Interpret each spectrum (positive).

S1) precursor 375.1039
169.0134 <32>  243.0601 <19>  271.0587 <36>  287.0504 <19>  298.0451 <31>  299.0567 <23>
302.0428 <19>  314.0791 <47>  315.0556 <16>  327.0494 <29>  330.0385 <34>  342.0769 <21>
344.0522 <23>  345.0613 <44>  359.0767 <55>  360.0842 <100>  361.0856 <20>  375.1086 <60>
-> C19H18O8, [M+H]+: 4',5-Dihydroxy-3',5',6,7-tetramethoxyflavone or an isomer (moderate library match). COc1cc(-c2cc(=O)c3c(O)c(OC)c(OC)cc3o2)cc(OC)c1O. Compound class: Flavonoids. Elutes at 5.0 min.
Fragment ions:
- 169.0134 C7H5O5+
- 271.0587 C15H11O5+
- 299.0567 C16H11O6+ loss of C3H8O2
- 327.0494 C17H11O7+ loss of C2H8O
- 345.0613 C17H13O8+ loss of C2H6
- 359.0767 C18H15O8+ loss of CH4
- 375.1086 precursor

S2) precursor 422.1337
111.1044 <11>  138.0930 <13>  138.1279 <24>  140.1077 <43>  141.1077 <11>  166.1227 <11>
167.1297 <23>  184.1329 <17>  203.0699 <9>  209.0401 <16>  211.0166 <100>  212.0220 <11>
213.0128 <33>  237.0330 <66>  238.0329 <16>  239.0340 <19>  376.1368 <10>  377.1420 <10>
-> [M+H]+ of C21H24ClNO6; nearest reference Cc1cc(=O)oc2cc(OC(C)C(=O)NCC3CCC(C(=O)O)CC3)c(Cl)cc12, or a close isomer. (Phenylpropanoids and polyketides / Coumarins and derivatives). Elutes at 4.6 min.
Fragment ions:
- 138.0930 C8H12NO+
- 138.1279 C9H16N+
- 140.1077 C8H14NO+
- 166.1227 C10H16NO+
- 184.1329 C10H18NO2+
- 213.0128 C13H6ClO+
- 237.0330 C12H10ClO3+
- 238.0329 C10H8NO6+
- 239.0340 C8H12ClO6+

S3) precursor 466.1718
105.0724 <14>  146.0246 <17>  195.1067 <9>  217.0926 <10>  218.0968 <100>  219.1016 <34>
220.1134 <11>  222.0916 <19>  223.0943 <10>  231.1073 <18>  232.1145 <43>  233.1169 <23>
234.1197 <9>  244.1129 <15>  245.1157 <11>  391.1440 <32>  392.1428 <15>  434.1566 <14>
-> C28H24N3O4+; most likely C28H23N3O4 as [M+H]+. No structure assigned. Class: Indoles and derivatives. Elutes at 5.8 min.
Fragment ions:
- 218.0968 C16H12N+
- 220.1134 C16H14N+
- 222.0916 C15H12NO+
- 232.1145 C17H14N+
- 233.1169 C14H17O3+
- 244.1129 C18H14N+
- 245.1157 C15H17O3+
- 391.1440 C26H19N2O2+ loss of C2H5NO2
- 392.1428 C25H18N3O2+ loss of C3H6O2

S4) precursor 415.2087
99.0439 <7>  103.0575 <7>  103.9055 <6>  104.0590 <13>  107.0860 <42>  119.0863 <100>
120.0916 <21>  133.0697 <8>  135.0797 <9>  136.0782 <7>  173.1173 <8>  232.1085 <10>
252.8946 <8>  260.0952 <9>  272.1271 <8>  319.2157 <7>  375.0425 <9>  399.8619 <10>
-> Tentative composition C22H32NaO6+. Elutes at 5.4 min.
Ranked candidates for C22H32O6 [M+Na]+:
- CC(=O)OC1(C)C(OC(=O)C2(C)OC2C)CCC2(C)CC(=O)C(=C(C)C)CC21: 0.11
- something else: 0.89
Fragment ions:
- 99.0439 C5H7O2+
- 107.0860 C8H11+
- 119.0863 C9H11+
- 173.1173 C9H17O3+

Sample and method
MS platform: maXis
Study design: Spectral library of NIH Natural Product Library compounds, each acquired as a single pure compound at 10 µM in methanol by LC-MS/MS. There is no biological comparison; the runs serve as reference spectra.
Method: Bruker maXis qTOF, positive ESI, C18 reversed phase LC-MS/MS
Run type: standard
Material: natural product library compound MLS000863593
Project: NIH Natural Products Library
Repository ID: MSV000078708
